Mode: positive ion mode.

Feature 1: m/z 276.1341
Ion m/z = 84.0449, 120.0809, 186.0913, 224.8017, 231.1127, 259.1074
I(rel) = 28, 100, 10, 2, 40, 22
annotation = C4H6NO+, C8H10N+, C12H12NO+, -, C13H15N2O2+, C14H15N2O3+
-> Composition C14H18N3O3+; not identified further. Class: Carboxylic acids and derivatives. Confidence 1.00. tR 1.2 min.
Possible structures for C14H17N3O3 [M+H]+ (probability): Cyclo(S-Phe-S-Gln), NC(=O)CCC1NC(=O)C(Cc2ccccc2)NC1=O (0.30) | not listed (0.70)

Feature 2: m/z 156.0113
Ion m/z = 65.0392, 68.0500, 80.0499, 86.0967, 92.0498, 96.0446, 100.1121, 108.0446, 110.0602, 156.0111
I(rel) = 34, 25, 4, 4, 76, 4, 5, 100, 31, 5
annotation = C5H5+, C4H6N+, C5H6N+, -, C6H6N+, -, -, C6H6NO+, -, C6H6NO2S+ precursor
-> Composition C6H6NO2S+; not identified further. Class: Benzene and substituted derivatives. May be an in-source fragment. Confidence 1.00. tR 1.3 min.

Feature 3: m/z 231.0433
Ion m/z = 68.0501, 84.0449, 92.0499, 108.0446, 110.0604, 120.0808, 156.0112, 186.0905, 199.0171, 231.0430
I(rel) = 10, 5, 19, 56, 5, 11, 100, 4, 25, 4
annotation = C4H6N+, -, C6H6N+, C6H6NO+, C6H8NO+, -, C6H6NO2S+, -, -, C8H11N2O4S+ precursor
-> C8H10N2O4S, [M+H]+: Asulam or an isomer (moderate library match). COC(=O)NS(=O)(=O)c1ccc(N)cc1. tR 1.3 min.

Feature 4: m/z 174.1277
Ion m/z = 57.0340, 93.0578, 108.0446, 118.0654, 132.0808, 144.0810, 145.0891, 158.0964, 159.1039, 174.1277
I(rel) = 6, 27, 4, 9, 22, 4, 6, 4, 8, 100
annotation = -, C6H7N+•, -, C8H8N+, C9H10N+, C10H10N+, C10H11N+•, C11H12N+, C11H13N+•, C12H16N+ precursor
-> Likely formula C12H15N ([M+H]+, ion C12H16N+). Confidence 0.90. tR 1.2 min.
Possible structures for C12H15N [M+H]+ (probability): 2,2,4-Trimethyl-1,2-dihydroquinoline, CC1=CC(C)(C)Nc2ccccc21 (0.13) | 2-hept-3-ynylpyridine, CCCC#CCCc1ccccn1 (0.06) | not listed (0.81)

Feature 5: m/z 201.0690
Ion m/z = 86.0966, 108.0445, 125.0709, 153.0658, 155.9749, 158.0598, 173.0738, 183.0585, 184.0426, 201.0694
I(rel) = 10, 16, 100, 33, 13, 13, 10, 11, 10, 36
annotation = C5H12N+, C6H6NO+, C6H9N2O+, C7H9N2O2+, -, -, C7H13N2OS+, C8H11N2OS+, C8H10NO2S+, C8H13N2O2S+ precursor
-> Composition C8H13N2O2S+; not identified further. Confidence 0.99. tR 1.3 min.

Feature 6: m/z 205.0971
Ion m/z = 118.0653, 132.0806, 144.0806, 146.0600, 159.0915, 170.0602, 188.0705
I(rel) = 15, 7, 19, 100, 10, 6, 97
annotation = C8H8N+, C9H10N+, C10H10N+, C9H8NO+, C10H11N2+, C11H8NO+, C11H10NO2+
-> Tryptophan, C11H12N2O2, [M+H]+, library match (level 2). SMILES NC(Cc1c[nH]c2ccccc12)C(=O)O Ambiguous: O=C(O)CNCc1c[nH]c2ccccc12 fits too. Class: Organoheterocyclic compounds / Indoles and derivatives. tR 1.2 min.

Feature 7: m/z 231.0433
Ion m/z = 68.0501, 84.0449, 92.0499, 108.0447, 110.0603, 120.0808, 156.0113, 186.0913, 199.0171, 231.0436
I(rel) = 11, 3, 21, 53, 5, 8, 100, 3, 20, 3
annotation = C4H6N+, -, C6H6N+ (piece *c1ccc(N)cc1), C6H6NO+, C6H8NO+, -, C6H6NO2S+ (piece *S(=O)(=O)c1ccc(N)cc1), -, -, C8H11N2O4S+ precursor
-> [M+H]+, C8H10N2O4S, COC(=O)NS(=O)(=O)c1ccc(N)cc1, Asulam [level 2]. tR 1.2 min.

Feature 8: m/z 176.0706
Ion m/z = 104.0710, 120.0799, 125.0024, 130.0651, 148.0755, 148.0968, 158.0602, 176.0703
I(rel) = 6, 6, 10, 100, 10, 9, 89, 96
annotation = -, C8H10N+, -, C9H8N+, C9H10NO+, -, C10H8NO+, C10H10NO2+ precursor
-> Likely formula C10H9NO2 ([M+H]+, ion C10H10NO2+). Confidence 0.95. tR 1.2 min.

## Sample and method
Source: Bacillus subtilis
Acquired on: Q Exactive HF
Preparation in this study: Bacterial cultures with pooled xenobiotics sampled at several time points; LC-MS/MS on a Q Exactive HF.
Study design: Bacillus subtilis and Escherichia coli cultures were exposed to a pool of four xenobiotics (sulfamethoxazole, sulfadimethoxine, cyproconazole, asulam) to look for biotransformation products. Samples were taken over a time course, with a control run at each time point.
This injection: method: Q Exactive HF; time: time point 4
Data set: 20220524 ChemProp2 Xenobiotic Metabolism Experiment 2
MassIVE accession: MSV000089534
